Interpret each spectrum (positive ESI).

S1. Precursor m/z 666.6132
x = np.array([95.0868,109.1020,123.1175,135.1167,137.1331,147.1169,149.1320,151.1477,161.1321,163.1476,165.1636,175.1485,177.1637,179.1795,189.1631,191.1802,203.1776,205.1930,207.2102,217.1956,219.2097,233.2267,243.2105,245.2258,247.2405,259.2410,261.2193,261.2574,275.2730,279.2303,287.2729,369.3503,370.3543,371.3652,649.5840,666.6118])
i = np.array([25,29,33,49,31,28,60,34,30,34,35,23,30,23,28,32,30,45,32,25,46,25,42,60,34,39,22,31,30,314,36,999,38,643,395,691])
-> Ion formula C45H80NO2+; adduct and structure open. Estimated probability 1.00. Eluted at 10.7 min.
Fragment ions: 666.6118 C45H80NO2+ (precursor); 371.3652 C27H47+; 369.3503 C27H45+; 279.2303 C18H31O2+; 245.2258 C18H29+; 243.2105 C18H27+; 219.2097 C16H27+; 149.1320 C11H17+; 135.1167 C10H15+

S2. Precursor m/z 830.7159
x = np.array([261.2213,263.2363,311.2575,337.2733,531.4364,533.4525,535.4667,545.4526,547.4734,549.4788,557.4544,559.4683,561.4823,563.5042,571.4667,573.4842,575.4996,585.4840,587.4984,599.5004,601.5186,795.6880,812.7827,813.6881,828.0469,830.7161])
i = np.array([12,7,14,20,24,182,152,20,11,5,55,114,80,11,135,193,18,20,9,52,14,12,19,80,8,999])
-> Ion formula C52H96NO6+; adduct and structure open. Estimated probability 0.99. Eluted at 9.9 min.
Fragment ions: 830.7161 C52H96NO6+ (precursor); 795.6880 C52H91O5+ loss of H2O + NH3; 601.5186 C39H69O4+; 599.5004 C39H67O4+; 587.4984 C38H67O4+; 585.4840 C38H65O4+; 575.4996 C37H67O4+; 573.4842 C37H65O4+; 563.5042 C36H67O4+; 559.4683 C36H63O4+; 557.4544 C36H61O4+; 547.4734 C35H63O4+; 545.4526 C35H61O4+; 533.4525 C34H61O4+; 531.4364 C34H59O4+; 337.2733 C21H37O3+; 311.2575 C19H35O3+; 261.2213 C18H29O+

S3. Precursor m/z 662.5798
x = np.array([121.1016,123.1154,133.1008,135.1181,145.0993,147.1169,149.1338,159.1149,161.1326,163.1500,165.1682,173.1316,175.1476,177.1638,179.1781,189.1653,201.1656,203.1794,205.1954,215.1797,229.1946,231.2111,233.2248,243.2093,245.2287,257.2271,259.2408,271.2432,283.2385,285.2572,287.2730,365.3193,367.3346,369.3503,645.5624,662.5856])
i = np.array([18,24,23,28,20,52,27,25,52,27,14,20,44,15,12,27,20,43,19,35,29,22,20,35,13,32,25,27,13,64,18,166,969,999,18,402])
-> Level 3: CE 18:4 | C45H72O2 | [M+NH4]+. The chain is known only by its carbons and double bonds. Eluted at 10.4 min.
Fragment ions: 662.5856 C45H76NO2+ (precursor); 369.3503 C27H45+; 367.3346 C27H43+; 365.3193 C27H41+; 285.2572 C21H33+; 203.1794 C15H23+; 175.1476 C13H19+; 161.1326 C12H17+; 147.1169 C11H15+

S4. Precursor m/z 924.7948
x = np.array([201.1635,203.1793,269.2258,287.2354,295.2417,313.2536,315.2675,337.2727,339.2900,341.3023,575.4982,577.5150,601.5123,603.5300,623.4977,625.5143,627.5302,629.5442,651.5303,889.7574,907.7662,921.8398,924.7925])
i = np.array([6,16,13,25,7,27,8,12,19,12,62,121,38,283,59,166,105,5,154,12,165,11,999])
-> Ion formula C59H106NO6+; adduct and structure open. Class: Glycerolipids. Estimated probability 1.00. Eluted at 10.4 min.
Fragment ions: 924.7925 C59H106NO6+ (precursor); 889.7574 C59H101O5+ loss of H2O + NH3; 651.5303 C43H71O4+; 627.5302 C41H71O4+; 625.5143 C41H69O4+; 603.5300 C39H71O4+; 577.5150 C37H69O4+; 341.3023 C21H41O3+; 339.2900 C21H39O3+; 337.2727 C21H37O3+; 313.2536 C22H33O+; 287.2354 C20H31O+; 269.2258 C20H29+; 203.1793 C15H23+

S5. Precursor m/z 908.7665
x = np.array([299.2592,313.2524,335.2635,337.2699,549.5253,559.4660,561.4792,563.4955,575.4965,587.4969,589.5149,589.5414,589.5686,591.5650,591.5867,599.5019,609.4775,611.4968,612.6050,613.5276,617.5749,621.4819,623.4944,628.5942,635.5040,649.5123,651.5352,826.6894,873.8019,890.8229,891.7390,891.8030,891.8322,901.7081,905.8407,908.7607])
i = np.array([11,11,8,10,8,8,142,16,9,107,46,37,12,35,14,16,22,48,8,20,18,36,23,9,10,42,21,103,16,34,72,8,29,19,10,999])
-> The ion is best explained as C58H102NO6+. Eluted at 10.2 min.
Fragment ions: 908.7607 C58H102NO6+ (precursor); 891.7390 C58H99O6+ loss of NH3; 826.6894 C52H92NO6+ loss of C6H10; 651.5352 C43H71O4+; 635.5040 C42H67O4+; 612.6050 C42H78NO+; 599.5019 C39H67O4+; 591.5867 C43H75+; 589.5686 C43H73+; 589.5414 C35H73O6+; 589.5149 C38H69O4+; 549.5253 C36H69O3+; 313.2524 C22H33O+; 299.2592 C18H35O3+

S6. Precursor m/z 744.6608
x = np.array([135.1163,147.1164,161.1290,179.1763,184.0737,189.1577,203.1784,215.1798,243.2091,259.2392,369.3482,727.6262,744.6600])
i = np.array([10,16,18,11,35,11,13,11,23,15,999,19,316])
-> Level 3: CE 24:5 | C51H82O2 | [M+NH4]+. Eluted at 11.0 min.

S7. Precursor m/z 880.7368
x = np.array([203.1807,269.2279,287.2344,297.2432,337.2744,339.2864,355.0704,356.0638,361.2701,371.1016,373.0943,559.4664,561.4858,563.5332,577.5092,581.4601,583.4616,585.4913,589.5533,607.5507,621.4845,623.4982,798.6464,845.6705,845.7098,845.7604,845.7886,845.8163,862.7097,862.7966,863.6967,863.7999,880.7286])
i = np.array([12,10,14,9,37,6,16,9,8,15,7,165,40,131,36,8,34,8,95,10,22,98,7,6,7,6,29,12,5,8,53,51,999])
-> Level 4: C56H98NO6+. Eluted at 9.9 min.
Fragment ions: 880.7286 C56H98NO6+ (precursor); 623.4982 C41H67O4+; 621.4845 C41H65O4+; 589.5533 C39H73O3+; 585.4913 C38H65O4+; 581.4601 C38H61O4+; 561.4858 C36H65O4+; 337.2744 C21H37O3+; 297.2432 C18H33O3+; 287.2344 C20H31O+; 269.2279 C20H29+; 203.1807 C15H23+

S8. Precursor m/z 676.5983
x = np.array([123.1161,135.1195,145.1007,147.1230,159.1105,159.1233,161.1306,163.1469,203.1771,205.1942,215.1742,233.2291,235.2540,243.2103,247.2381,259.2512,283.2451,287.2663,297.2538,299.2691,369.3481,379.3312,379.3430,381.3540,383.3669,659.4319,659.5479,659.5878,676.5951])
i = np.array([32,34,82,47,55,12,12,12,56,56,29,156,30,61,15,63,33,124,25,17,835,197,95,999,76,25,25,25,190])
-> Level 3: CE 19:4 | C46H74O2 | [M+NH4]+. Eluted at 10.5 min.
Fragment ions: 676.5951 C46H78NO2+ (precursor); 383.3669 C28H47+; 381.3540 C28H45+; 243.2103 C18H27+; 205.1942 C15H25+; 145.1007 C11H13+

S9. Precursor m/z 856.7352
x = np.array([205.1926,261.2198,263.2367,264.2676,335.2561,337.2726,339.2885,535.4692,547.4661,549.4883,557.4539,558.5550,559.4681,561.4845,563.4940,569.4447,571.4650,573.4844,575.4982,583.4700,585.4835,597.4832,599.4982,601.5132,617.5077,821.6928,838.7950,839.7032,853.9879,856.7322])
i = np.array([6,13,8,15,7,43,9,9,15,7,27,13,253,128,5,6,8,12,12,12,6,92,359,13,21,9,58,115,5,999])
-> Ion formula C54H98NO6+; adduct and structure open. Class: Glycerolipids. Estimated probability 1.00. Eluted at 10.0 min.
Fragment ions: 856.7322 C54H98NO6+ (precursor); 599.4982 C39H67O4+; 597.4832 C39H65O4+; 561.4845 C36H65O4+; 559.4681 C36H63O4+; 557.4539 C36H61O4+; 337.2726 C21H37O3+; 264.2676 C18H34N+

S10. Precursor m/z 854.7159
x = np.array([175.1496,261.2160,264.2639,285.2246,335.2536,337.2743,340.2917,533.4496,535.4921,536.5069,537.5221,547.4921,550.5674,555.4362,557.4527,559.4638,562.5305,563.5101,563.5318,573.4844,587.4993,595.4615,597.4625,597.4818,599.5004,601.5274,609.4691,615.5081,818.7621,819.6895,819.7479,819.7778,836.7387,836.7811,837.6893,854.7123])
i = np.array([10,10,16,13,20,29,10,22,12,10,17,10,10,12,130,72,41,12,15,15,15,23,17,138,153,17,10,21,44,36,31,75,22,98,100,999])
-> The ion is best explained as C54H96NO6+. Eluted at 9.8 min.
Fragment ions: 837.6893 C54H93O6+ loss of NH3; 819.6895 C54H91O5+ loss of H2O + NH3; 599.5004 C39H67O4+; 587.4993 C38H67O4+; 573.4844 C37H65O4+; 557.4527 C36H61O4+; 555.4362 C36H59O4+; 547.4921 C32H67O6+; 537.5221 C35H69O3+; 536.5069 C34H66NO3+; 337.2743 C21H37O3+

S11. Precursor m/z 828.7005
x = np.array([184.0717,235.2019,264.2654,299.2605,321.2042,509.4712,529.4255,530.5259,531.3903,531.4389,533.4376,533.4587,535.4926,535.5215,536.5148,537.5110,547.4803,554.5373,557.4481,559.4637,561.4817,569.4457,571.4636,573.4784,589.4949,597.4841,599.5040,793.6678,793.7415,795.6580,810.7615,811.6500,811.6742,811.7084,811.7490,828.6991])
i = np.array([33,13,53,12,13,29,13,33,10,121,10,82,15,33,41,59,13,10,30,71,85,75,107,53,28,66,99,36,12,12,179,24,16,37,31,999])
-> Formula only (level 4): ion C52H94NO6+; adduct uncertain. Eluted at 9.7 min.
Fragment ions: 828.6991 C52H94NO6+ (precursor); 811.6742 C52H91O6+ loss of NH3; 793.6678 C52H89O5+ loss of H2O + NH3; 599.5040 C39H67O4+; 597.4841 C39H65O4+; 535.5215 C39H67+; 533.4587 C34H61O4+; 531.4389 C34H59O4+; 530.5259 C36H68NO+; 529.4255 C34H57O4+; 509.4712 C36H61O+; 321.2042 C19H29O4+

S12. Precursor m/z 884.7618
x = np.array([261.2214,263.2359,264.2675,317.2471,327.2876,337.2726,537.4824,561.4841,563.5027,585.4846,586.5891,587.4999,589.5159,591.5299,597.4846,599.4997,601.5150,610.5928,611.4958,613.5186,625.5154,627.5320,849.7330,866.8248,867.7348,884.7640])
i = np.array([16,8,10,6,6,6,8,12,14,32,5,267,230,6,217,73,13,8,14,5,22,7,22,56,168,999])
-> Ion formula C56H102NO6+; adduct and structure open. Estimated probability 0.99. Eluted at 10.2 min.
Fragment ions: 884.7640 C56H102NO6+ (precursor); 849.7330 C56H97O5+ loss of H2O + NH3; 625.5154 C41H69O4+; 601.5150 C39H69O4+; 599.4997 C39H67O4+; 597.4846 C39H65O4+; 589.5159 C38H69O4+; 587.4999 C38H67O4+; 585.4846 C38H65O4+; 563.5027 C36H67O4+; 561.4841 C36H65O4+; 261.2214 C18H29O+

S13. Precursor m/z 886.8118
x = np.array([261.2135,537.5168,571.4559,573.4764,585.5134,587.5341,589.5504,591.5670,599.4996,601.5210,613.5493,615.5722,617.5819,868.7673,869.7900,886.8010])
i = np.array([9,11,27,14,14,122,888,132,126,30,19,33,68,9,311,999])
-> Best ion formula, uncertain: C57H108NO5+. Eluted at 10.9 min.
Fragment ions: 869.7900 C57H105O5+ loss of NH3; 617.5819 C41H77O3+; 591.5670 C39H75O3+; 589.5504 C39H73O3+

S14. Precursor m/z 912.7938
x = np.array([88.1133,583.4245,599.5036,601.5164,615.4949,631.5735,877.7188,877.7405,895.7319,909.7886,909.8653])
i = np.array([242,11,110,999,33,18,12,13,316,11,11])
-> Ion formula C58H106NO6+; adduct and structure open. Estimated probability 0.98. Eluted at 9.8 min.
Fragment ions: 601.5164 C39H69O4+; 599.5036 C39H67O4+

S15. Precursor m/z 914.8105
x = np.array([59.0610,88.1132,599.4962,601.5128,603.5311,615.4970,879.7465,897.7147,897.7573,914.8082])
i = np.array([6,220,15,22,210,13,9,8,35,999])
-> Ion formula C58H108NO6+; adduct and structure open. Estimated probability 0.99. Eluted at 10.0 min.
Fragment ions: 914.8082 C58H108NO6+ (precursor); 615.4970 C39H67O5+; 603.5311 C39H71O4+

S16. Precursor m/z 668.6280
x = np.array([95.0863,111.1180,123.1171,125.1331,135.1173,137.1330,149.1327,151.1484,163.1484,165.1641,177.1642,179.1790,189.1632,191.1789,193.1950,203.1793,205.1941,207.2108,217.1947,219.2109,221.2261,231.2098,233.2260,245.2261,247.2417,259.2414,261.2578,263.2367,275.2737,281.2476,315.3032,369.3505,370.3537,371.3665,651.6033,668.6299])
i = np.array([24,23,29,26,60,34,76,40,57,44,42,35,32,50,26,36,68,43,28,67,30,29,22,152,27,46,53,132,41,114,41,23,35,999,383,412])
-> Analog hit: CE 18:2 | [M+NH4]+ | delta +2.0157 | +H2. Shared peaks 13, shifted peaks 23. Formula C45H78O2, [M+NH4]+. Reads as two more hydrogens (a reduced form). The formula is firmer than the structure. Eluted at 10.9 min.
Fragment ions: 668.6299 C45H82NO2+ (precursor); 371.3665 C27H47+; 369.3505 C27H45+; 315.3032 C23H39+; 261.2578 C19H33+; 259.2414 C19H31+; 247.2417 C18H31+; 245.2261 C18H29+; 233.2260 C17H29+; 231.2098 C17H27+; 219.2109 C16H27+; 217.1947 C16H25+; 205.1941 C15H25+; 203.1793 C15H23+; 193.1950 C14H25+; 191.1789 C14H23+; 189.1632 C14H21+; 179.1790 C13H23+; 177.1642 C13H21+; 165.1641 C12H21+; 163.1484 C12H19+; 151.1484 C11H19+; 149.1327 C11H17+; 137.1330 C10H17+; 135.1173 C10H15+; 125.1331 C9H17+; 123.1171 C9H15+; 111.1180 C8H15+; 95.0863 C7H11+

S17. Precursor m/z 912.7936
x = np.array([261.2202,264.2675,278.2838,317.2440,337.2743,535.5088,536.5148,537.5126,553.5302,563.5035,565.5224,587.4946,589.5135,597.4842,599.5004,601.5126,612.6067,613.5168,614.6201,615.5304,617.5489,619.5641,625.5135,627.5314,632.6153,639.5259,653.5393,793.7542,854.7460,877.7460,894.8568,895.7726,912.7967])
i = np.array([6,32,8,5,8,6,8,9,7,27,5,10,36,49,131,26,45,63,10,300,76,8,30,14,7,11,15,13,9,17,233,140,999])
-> Level 3: TG 55:5 | C58H102O6 | [M+NH4]+. Only the total of carbons and double bonds is known. Eluted at 10.4 min.
Fragment ions: 912.7967 C58H106NO6+ (precursor); 895.7726 C58H103O6+ loss of NH3; 627.5314 C41H71O4+; 625.5135 C41H69O4+; 617.5489 C40H73O4+; 615.5304 C40H71O4+; 613.5168 C40H69O4+; 612.6067 C42H78NO+; 599.5004 C39H67O4+; 597.4842 C39H65O4+; 563.5035 C36H67O4+; 264.2675 C18H34N+

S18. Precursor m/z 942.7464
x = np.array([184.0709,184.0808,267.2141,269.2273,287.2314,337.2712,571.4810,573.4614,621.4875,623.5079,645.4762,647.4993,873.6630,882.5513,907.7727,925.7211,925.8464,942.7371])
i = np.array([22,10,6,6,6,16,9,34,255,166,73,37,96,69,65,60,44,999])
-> Level 4: C61H100NO6+. Eluted at 9.8 min.
Fragment ions: 925.7211 C61H97O6+ loss of NH3; 647.4993 C43H67O4+; 621.4875 C41H65O4+; 337.2712 C21H37O3+

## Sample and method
Run details: run type: pooled QC
Project: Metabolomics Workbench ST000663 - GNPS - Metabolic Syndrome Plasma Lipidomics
Keywords: Metabolomics Workbench, ST000663, MS analysis
Repository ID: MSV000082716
